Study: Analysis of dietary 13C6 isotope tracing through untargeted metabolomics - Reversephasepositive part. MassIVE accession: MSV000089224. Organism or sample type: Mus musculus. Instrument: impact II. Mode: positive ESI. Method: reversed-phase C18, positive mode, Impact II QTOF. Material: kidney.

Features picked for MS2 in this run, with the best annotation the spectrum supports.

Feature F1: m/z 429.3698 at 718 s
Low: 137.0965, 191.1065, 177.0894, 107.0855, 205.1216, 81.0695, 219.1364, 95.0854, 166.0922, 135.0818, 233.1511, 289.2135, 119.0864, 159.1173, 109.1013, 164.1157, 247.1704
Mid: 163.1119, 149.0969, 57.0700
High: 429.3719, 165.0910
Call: Composition C29H49O2+; not identified further. Class: Prenol lipids. Confidence 0.98.
Peak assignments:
429.3719 C29H49O2+ precursor
247.1704 C16H23O2+ (loss of C13H26)
205.1216 C13H17O2+
191.1065 C12H15O2+
165.0910 C10H13O2+
163.1119 C11H15O+
159.1173 C12H15+
149.0969 C10H13O+
137.0965 C9H13O+
119.0864 C9H11+
109.1013 C8H13+
107.0855 C8H11+
95.0854 C7H11+
81.0695 C6H9+
57.0700 C4H9+
Possible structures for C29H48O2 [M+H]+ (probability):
Cc1c(C)c2c(c(C)c1O)CCC(C)(C=CCC(C)CCCC(C)CCCC(C)C)O2, p=0.26
none of these, p=0.74

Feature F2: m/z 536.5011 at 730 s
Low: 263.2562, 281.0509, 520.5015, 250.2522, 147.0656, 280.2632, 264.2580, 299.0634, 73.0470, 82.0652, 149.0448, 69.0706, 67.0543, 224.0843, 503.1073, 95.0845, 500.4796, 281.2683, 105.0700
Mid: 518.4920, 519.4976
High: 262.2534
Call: Ion C34H66NO3+, likely [M+H]+ of C34H65NO3; structure open. Class: Sphingolipids. Confidence 0.95.
Peak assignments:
518.4920 C34H64NO2+ (loss of H2O)
280.2632 C18H34NO+
262.2534 C18H32N+
250.2522 C17H32N+
82.0652 C5H8N+
69.0706 C5H9+
67.0543 C5H7+

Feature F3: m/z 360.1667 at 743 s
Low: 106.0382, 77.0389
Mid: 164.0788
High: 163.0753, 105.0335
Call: Unknown.

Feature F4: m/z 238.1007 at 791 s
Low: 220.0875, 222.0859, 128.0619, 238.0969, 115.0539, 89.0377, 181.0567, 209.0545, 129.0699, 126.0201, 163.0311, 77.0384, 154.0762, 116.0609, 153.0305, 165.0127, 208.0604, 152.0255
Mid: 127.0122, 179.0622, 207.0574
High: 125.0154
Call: Composition C13H17ClNO+; not identified further. Confidence 0.92.
Peak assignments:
238.0969 C13H17ClNO+ precursor
207.0574 C12H12ClO+ (loss of CH5N)
179.0622 C11H12Cl+ (loss of C2H5NO)
163.0311 C10H8Cl+ (loss of C3H9NO)
129.0699 C10H9+ (loss of C3H8ClNO)
128.0619 C10H8+•
125.0154 C7H6Cl+ (loss of C6H11NO)
115.0539 C9H7+ (loss of C4H10ClNO)
89.0377 C7H5+ (loss of C6H12ClNO)
77.0384 C6H5+ (loss of C7H12ClNO)

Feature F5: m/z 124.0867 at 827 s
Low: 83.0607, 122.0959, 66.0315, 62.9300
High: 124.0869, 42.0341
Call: Ion C6H10N3+, likely [M+H]+ of C6H9N3; structure open. Confidence 0.99.
Peak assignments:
124.0869 C6H10N3+ precursor
83.0607 C4H7N2+ (loss of C2H3N)
42.0341 C2H4N+ (loss of C4H6N2)
Possible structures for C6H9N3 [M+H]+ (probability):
2,4,6-trimethyl-1,3,5-triazine, Cc1nc(C)nc(C)n1, p=0.11
3,3'-Iminobispropanenitrile, N#CCCNCCC#N, p=0.09
2,5-dimethylpyrimidin-4-amine, Cc1ncc(C)c(N)n1, p=0.03
none of these, p=0.77

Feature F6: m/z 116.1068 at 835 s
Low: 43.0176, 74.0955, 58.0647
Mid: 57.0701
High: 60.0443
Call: Composition C6H14NO+; not identified further. Confidence 1.00.
Peak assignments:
74.0955 C4H12N+ (loss of C2H2O)
60.0443 C2H6NO+ (loss of C4H8)
58.0647 C3H8N+ (loss of C3H6O)
57.0701 C4H9+ (loss of C2H5NO)
43.0176 C2H3O+ (loss of C4H11N)

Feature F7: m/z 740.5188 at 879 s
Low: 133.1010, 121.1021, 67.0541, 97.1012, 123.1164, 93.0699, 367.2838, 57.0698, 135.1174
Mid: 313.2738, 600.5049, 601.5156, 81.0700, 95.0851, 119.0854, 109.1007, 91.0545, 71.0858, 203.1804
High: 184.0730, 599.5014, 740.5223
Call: Composition C41H75NO8P+; not identified further. Class: Glycerophospholipids. Confidence 0.99.
Peak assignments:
740.5223 C41H75NO8P+ precursor
599.5014 C39H67O4+ (loss of C2H8NO4P)
367.2838 C22H39O4+
313.2738 C19H37O3+
203.1804 C15H23+
184.0730 C5H15NO4P+
135.1174 C10H15+
133.1010 C10H13+
123.1164 C9H15+
121.1021 C9H13+
119.0854 C9H11+
109.1007 C8H13+
97.1012 C7H13+
95.0851 C7H11+
93.0699 C7H9+
91.0545 C7H7+
81.0700 C6H9+
71.0858 C5H11+
67.0541 C5H7+
57.0698 C4H9+
